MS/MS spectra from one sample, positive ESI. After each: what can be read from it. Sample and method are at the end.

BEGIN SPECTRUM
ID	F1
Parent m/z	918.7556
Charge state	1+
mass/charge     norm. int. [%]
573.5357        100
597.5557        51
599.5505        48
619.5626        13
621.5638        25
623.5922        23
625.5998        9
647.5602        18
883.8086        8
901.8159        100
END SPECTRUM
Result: The ion is C59H100NO6+. Likely class: Glycerolipids. Estimated probability 0.90. Observed at 1587 s.
Peaks: 647.5602 C41H75O5+; 621.5638 C43H73O2+

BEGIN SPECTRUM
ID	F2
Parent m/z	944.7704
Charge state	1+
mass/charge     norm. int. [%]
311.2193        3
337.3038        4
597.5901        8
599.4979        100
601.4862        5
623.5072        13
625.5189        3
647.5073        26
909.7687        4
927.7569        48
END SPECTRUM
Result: [M+NH4]+ of TG 58:10, C61H98O6 (rule-based lipid annotation). Observed at 1591 s.
Peaks: 623.5072 C44H65NO+•

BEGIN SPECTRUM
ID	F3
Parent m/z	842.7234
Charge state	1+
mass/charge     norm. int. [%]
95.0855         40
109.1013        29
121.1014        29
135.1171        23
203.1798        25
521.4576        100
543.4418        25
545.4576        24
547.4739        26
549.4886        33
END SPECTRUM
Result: triacylglycerol; TG 50:5; C53H92O6; [M+NH4]+. Sum composition; the individual chains are not resolved. Observed at 1592 s.
Peaks: 549.4886 C35H65O4+; 547.4739 C35H63O4+; 545.4576 C35H61O4+; 543.4418 C35H59O4+; 521.4576 C33H61O4+; 203.1798 C15H23+; 135.1171 C10H15+; 121.1014 C9H13+; 109.1013 C8H13+; 95.0855 C7H11+

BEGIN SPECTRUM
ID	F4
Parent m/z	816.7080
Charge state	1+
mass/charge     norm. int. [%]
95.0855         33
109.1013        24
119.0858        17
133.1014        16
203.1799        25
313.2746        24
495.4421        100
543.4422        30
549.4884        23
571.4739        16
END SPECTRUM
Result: triacylglycerol; TG 48:4; C51H90O6; [M+NH4]+. Observed at 1593 s.
Peaks: 571.4739 C37H63O4+; 549.4884 C35H65O4+; 543.4422 C35H59O4+; 495.4421 C31H59O4+; 313.2746 C19H37O3+; 203.1799 C15H23+; 133.1014 C10H13+; 119.0858 C9H11+; 109.1013 C8H13+; 95.0855 C7H11+

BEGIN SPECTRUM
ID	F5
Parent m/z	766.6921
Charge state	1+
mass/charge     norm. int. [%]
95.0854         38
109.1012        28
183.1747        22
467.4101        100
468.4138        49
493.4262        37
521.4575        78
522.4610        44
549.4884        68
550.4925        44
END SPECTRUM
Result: Lipid: TG 44:1 (C47H88O6, [M+NH4]+). Sum composition; the individual chains are not resolved. Observed at 1596 s.
Peaks: 549.4884 C35H65O4+; 521.4575 C33H61O4+; 493.4262 C31H57O4+; 467.4101 C29H55O4+; 183.1747 C12H23O+; 109.1012 C8H13+; 95.0854 C7H11+

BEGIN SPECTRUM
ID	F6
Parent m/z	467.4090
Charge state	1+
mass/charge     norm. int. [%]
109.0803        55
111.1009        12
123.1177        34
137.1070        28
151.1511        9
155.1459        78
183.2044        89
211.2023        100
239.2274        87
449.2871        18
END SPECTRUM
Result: No annotation. Observed at 1599 s.

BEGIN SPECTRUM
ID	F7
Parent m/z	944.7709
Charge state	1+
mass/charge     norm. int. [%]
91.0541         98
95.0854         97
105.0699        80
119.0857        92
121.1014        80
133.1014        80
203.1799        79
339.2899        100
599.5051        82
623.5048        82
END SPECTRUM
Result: [M+NH4]+ of TG 58:10, C61H98O6 (rule-based lipid annotation). Sum composition; the individual chains are not resolved. Observed at 1600 s.
Peaks: 623.5048 C41H67O4+; 599.5051 C39H67O4+; 339.2899 C21H39O3+; 203.1799 C15H23+; 133.1014 C10H13+; 121.1014 C9H13+; 119.0857 C9H11+; 105.0699 C8H9+; 95.0854 C7H11+; 91.0541 C7H7+

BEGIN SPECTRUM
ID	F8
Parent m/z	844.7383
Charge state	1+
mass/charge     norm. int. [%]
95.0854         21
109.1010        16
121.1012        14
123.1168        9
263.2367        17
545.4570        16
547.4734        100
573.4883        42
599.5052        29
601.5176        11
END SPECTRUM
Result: triacylglycerol; TG 50:4; C53H94O6; [M+NH4]+. Only the total of carbons and double bonds is known. Observed at 1603 s.
Peaks: 601.5176 C39H69O4+; 599.5052 C39H67O4+; 573.4883 C37H65O4+; 547.4734 C35H63O4+; 545.4570 C35H61O4+; 263.2367 C18H31O+; 123.1168 C9H15+; 121.1012 C9H13+; 109.1010 C8H13+; 95.0854 C7H11+

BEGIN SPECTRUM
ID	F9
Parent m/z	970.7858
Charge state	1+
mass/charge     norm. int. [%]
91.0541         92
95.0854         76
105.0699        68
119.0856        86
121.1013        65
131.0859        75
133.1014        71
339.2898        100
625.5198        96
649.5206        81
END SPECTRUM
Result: [M+NH4]+ of TG 60:11, C63H100O6 (rule-based lipid annotation). Observed at 1611 s.
Peaks: 649.5206 C43H69O4+; 625.5198 C41H69O4+; 339.2898 C21H39O3+; 133.1014 C10H13+; 131.0859 C10H11+; 121.1013 C9H13+; 119.0856 C9H11+; 105.0699 C8H9+; 95.0854 C7H11+; 91.0541 C7H7+

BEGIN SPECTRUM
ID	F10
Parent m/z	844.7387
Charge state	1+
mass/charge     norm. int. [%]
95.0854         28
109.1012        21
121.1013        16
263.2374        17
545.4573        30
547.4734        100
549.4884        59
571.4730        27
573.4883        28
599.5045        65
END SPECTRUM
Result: triacylglycerol; TG 50:4; C53H94O6; [M+NH4]+. Sum composition; the individual chains are not resolved. Observed at 1612 s.
Peaks: 599.5045 C39H67O4+; 573.4883 C37H65O4+; 571.4730 C37H63O4+; 549.4884 C35H65O4+; 547.4734 C35H63O4+; 545.4573 C35H61O4+; 263.2374 C18H31O+; 121.1013 C9H13+; 109.1012 C8H13+; 95.0854 C7H11+

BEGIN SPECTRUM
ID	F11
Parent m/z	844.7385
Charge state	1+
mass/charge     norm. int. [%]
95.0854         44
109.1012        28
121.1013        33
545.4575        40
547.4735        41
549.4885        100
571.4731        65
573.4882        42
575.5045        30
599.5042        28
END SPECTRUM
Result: triacylglycerol; TG 50:4; C53H94O6; [M+NH4]+. Sum composition; the individual chains are not resolved. Observed at 1621 s.
Peaks: 599.5042 C39H67O4+; 575.5045 C37H67O4+; 573.4882 C37H65O4+; 571.4731 C37H63O4+; 549.4885 C35H65O4+; 547.4735 C35H63O4+; 545.4575 C35H61O4+; 121.1013 C9H13+; 109.1012 C8H13+; 95.0854 C7H11+

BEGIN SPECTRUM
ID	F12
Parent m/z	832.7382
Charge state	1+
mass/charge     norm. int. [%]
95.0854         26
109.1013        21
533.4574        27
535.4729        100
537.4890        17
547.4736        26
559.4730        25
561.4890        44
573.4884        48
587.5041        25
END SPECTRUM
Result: Level 3: TG 49:3 | C52H94O6 | [M+NH4]+. Sum composition; the individual chains are not resolved. Observed at 1622 s.
Peaks: 587.5041 C38H67O4+; 573.4884 C37H65O4+; 561.4890 C36H65O4+; 559.4730 C36H63O4+; 547.4736 C35H63O4+; 537.4890 C34H65O4+; 535.4729 C34H63O4+; 533.4574 C34H61O4+; 109.1013 C8H13+; 95.0854 C7H11+

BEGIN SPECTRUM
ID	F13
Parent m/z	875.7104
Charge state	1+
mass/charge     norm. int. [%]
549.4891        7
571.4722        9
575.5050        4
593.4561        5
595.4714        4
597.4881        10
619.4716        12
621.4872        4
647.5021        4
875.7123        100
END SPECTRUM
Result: Likely formula C55H96O6 ([M+Na]+, ion C55H96NaO6+). Estimated probability 0.96. Observed at 1626 s.
Peaks: 875.7123 precursor; 647.5021 C41H68NaO4+; 619.4716 C39H64NaO4+; 575.5050 C37H67O4+; 549.4891 C35H65O4+

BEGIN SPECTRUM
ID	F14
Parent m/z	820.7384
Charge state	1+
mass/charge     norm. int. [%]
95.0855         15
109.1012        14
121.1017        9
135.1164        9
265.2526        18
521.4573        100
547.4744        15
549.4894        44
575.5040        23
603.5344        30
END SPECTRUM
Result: [M+NH4]+ of TG 48:2, C51H94O6 (rule-based lipid annotation). Only the total of carbons and double bonds is known. Observed at 1628 s.
Peaks: 603.5344 C39H71O4+; 575.5040 C37H67O4+; 549.4894 C35H65O4+; 547.4744 C35H63O4+; 521.4573 C33H61O4+; 265.2526 C18H33O+; 135.1164 C10H15+; 121.1017 C9H13+; 109.1012 C8H13+; 95.0855 C7H11+

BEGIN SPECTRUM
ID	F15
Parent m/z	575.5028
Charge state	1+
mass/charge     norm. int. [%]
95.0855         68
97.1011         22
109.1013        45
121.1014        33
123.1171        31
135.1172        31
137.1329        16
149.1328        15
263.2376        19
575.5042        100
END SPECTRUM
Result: The ion is C37H67O4+. Estimated probability 0.99. Observed at 1634 s.
Peaks: 575.5042 precursor; 263.2376 C18H31O+; 149.1328 C11H17+; 137.1329 C10H17+; 135.1172 C10H15+; 123.1171 C9H15+; 121.1014 C9H13+; 109.1013 C8H13+; 97.1011 C7H13+; 95.0855 C7H11+

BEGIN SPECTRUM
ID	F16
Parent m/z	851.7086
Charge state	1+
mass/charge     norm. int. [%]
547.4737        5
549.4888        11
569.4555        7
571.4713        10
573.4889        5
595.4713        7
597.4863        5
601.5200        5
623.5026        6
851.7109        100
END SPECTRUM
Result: Likely formula C53H96O6 ([M+Na]+, ion C53H96NaO6+). Estimated probability 0.91. Observed at 1635 s.
Peaks: 851.7109 precursor; 623.5026 C39H68NaO4+; 601.5200 C39H69O4+; 595.4713 C37H64NaO4+; 573.4889 C37H65O4+; 549.4888 C35H65O4+; 547.4737 C35H63O4+

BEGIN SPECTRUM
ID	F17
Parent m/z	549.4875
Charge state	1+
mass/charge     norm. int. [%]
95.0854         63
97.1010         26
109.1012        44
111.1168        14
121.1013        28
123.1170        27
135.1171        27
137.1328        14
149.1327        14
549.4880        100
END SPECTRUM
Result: The ion is C35H65O4+. Estimated probability 0.99. Observed at 1636 s.
Peaks: 549.4880 precursor; 149.1327 C11H17+; 137.1328 C10H17+; 135.1171 C10H15+; 123.1170 C9H15+; 121.1013 C9H13+; 111.1168 C8H15+; 109.1012 C8H13+; 97.1010 C7H13+; 95.0854 C7H11+

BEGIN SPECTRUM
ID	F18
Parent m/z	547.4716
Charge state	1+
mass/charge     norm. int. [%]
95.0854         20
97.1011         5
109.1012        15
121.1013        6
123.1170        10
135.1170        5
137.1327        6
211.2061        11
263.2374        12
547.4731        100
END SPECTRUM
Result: The ion is C35H63O4+. Likely class: Glycerolipids. Estimated probability 0.97. Observed at 1636 s.
Peaks: 547.4731 precursor; 263.2374 C18H31O+; 211.2061 C14H27O+; 137.1327 C10H17+; 135.1170 C10H15+; 123.1170 C9H15+; 121.1013 C9H13+; 109.1012 C8H13+; 97.1011 C7H13+; 95.0854 C7H11+

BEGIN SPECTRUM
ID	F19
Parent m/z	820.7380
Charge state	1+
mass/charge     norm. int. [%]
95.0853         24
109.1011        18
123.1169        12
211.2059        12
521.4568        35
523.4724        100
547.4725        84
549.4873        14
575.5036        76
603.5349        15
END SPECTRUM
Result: Lipid: TG 48:2 (C51H94O6, [M+NH4]+). Observed at 1637 s.
Peaks: 603.5349 C39H71O4+; 575.5036 C37H67O4+; 549.4873 C35H65O4+; 547.4725 C35H63O4+; 523.4724 C33H63O4+; 521.4568 C33H61O4+; 211.2059 C14H27O+; 123.1169 C9H15+; 109.1011 C8H13+; 95.0853 C7H11+

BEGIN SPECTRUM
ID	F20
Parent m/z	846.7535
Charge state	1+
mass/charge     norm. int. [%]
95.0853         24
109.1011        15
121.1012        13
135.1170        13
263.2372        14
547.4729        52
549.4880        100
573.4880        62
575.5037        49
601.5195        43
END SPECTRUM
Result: triacylglycerol; TG 50:3; C53H96O6; [M+NH4]+. Observed at 1640 s.
Peaks: 601.5195 C39H69O4+; 575.5037 C37H67O4+; 573.4880 C37H65O4+; 549.4880 C35H65O4+; 547.4729 C35H63O4+; 263.2372 C18H31O+; 135.1170 C10H15+; 121.1012 C9H13+; 109.1011 C8H13+; 95.0853 C7H11+

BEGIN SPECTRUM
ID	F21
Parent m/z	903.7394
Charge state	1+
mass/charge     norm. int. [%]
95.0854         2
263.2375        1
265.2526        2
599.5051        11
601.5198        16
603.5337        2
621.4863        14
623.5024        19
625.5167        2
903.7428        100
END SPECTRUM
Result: Likely formula C57H100O6 ([M+Na]+, ion C57H100NaO6+). Estimated probability 0.98. Observed at 1642 s.
Peaks: 903.7428 precursor; 625.5167 C39H70NaO4+; 599.5051 C39H67O4+; 265.2526 C18H33O+; 263.2375 C18H31O+; 95.0854 C7H11+

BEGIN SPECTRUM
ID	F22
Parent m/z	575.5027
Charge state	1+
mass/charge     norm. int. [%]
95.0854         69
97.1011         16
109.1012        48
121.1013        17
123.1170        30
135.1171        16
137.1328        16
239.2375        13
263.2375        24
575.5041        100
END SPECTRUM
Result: Likely formula C37H68O5 ([M+H-H2O]+, ion C37H67O4+). Estimated probability 0.95. Observed at 1644 s.
Peaks: 575.5041 precursor; 263.2375 C18H31O+; 239.2375 C16H31O+; 137.1328 C10H17+; 135.1171 C10H15+; 123.1170 C9H15+; 121.1013 C9H13+; 109.1012 C8H13+; 97.1011 C7H13+; 95.0854 C7H11+

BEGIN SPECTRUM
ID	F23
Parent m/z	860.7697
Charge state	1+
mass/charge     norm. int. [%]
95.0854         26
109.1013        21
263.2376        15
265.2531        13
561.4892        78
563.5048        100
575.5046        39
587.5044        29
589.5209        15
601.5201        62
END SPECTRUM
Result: triacylglycerol; TG 51:3; C54H98O6; [M+NH4]+. Only the total of carbons and double bonds is known. Observed at 1648 s.
Peaks: 601.5201 C39H69O4+; 589.5209 C38H69O4+; 587.5044 C38H67O4+; 575.5046 C37H67O4+; 563.5048 C36H67O4+; 561.4892 C36H65O4+; 265.2531 C18H33O+; 263.2376 C18H31O+; 109.1013 C8H13+; 95.0854 C7H11+

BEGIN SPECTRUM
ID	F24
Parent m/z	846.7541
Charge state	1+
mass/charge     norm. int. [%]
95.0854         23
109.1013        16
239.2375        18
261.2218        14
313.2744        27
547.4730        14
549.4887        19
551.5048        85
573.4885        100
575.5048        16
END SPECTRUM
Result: [M+NH4]+ of TG 50:3, C53H96O6 (rule-based lipid annotation). Only the total of carbons and double bonds is known. Observed at 1650 s.
Peaks: 575.5048 C37H67O4+; 573.4885 C37H65O4+; 551.5048 C35H67O4+; 549.4887 C35H65O4+; 547.4730 C35H63O4+; 313.2744 C19H37O3+; 261.2218 C18H29O+; 239.2375 C16H31O+; 109.1013 C8H13+; 95.0854 C7H11+

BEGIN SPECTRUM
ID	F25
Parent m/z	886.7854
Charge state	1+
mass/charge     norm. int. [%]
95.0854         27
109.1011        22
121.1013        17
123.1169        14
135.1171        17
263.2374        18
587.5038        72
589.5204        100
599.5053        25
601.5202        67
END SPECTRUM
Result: [M+NH4]+ of TG 53:4, C56H100O6 (rule-based lipid annotation). Sum composition; the individual chains are not resolved. Observed at 1650 s.
Peaks: 601.5202 C39H69O4+; 599.5053 C39H67O4+; 589.5204 C38H69O4+; 587.5038 C38H67O4+; 263.2374 C18H31O+; 135.1171 C10H15+; 123.1169 C9H15+; 121.1013 C9H13+; 109.1011 C8H13+; 95.0854 C7H11+

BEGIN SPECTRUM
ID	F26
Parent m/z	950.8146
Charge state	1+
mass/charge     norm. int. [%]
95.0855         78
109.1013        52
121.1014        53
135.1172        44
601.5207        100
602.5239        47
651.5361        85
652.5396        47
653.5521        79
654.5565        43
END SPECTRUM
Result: [M+NH4]+ of TG 58:7, C61H104O6 (rule-based lipid annotation). Only the total of carbons and double bonds is known. Observed at 1653 s.
Peaks: 654.5565 C43H74O4+•; 653.5521 C43H73O4+; 651.5361 C43H71O4+; 601.5207 C39H69O4+; 135.1172 C10H15+; 121.1014 C9H13+; 109.1013 C8H13+; 95.0855 C7H11+

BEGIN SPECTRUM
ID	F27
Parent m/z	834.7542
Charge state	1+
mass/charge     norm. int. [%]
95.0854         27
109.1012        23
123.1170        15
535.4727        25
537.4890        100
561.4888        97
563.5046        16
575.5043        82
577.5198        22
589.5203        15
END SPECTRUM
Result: [M+NH4]+ of TG 49:2, C52H96O6 (rule-based lipid annotation). Only the total of carbons and double bonds is known. Observed at 1654 s.
Peaks: 589.5203 C38H69O4+; 577.5198 C37H69O4+; 575.5043 C37H67O4+; 563.5046 C36H67O4+; 561.4888 C36H65O4+; 537.4890 C34H65O4+; 535.4727 C34H63O4+; 123.1170 C9H15+; 109.1012 C8H13+; 95.0854 C7H11+

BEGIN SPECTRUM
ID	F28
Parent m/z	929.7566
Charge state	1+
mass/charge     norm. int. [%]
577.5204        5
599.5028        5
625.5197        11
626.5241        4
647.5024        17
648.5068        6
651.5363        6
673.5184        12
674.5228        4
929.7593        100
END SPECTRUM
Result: Likely formula C59H102O6 ([M+Na]+, ion C59H102NaO6+). Likely class: Glycerolipids. Estimated probability 0.96. Observed at 1655 s.
Peaks: 929.7593 precursor; 673.5184 C43H70NaO4+; 651.5363 C43H71O4+; 577.5204 C37H69O4+

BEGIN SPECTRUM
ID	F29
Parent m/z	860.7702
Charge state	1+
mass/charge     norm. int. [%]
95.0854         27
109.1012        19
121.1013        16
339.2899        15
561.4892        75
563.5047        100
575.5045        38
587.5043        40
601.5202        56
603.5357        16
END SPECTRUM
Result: Lipid: TG 51:3 (C54H98O6, [M+NH4]+). Only the total of carbons and double bonds is known. Observed at 1655 s.
Peaks: 603.5357 C39H71O4+; 601.5202 C39H69O4+; 587.5043 C38H67O4+; 575.5045 C37H67O4+; 563.5047 C36H67O4+; 561.4892 C36H65O4+; 339.2899 C21H39O3+; 121.1013 C9H13+; 109.1012 C8H13+; 95.0854 C7H11+

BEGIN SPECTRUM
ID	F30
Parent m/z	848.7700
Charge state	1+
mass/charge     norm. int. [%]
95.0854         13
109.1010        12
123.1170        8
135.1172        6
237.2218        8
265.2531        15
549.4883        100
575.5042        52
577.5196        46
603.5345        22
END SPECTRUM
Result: [M+NH4]+ of TG 50:2, C53H98O6 (rule-based lipid annotation). Observed at 1658 s.
Peaks: 603.5345 C39H71O4+; 577.5196 C37H69O4+; 575.5042 C37H67O4+; 549.4883 C35H65O4+; 265.2531 C18H33O+; 237.2218 C16H29O+; 135.1172 C10H15+; 123.1170 C9H15+; 109.1010 C8H13+; 95.0854 C7H11+

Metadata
Mass spectrometer: LTQ Velos ETD
Method: LC-MS/MS lipidomics positive mode
Run type: pooled QC
Data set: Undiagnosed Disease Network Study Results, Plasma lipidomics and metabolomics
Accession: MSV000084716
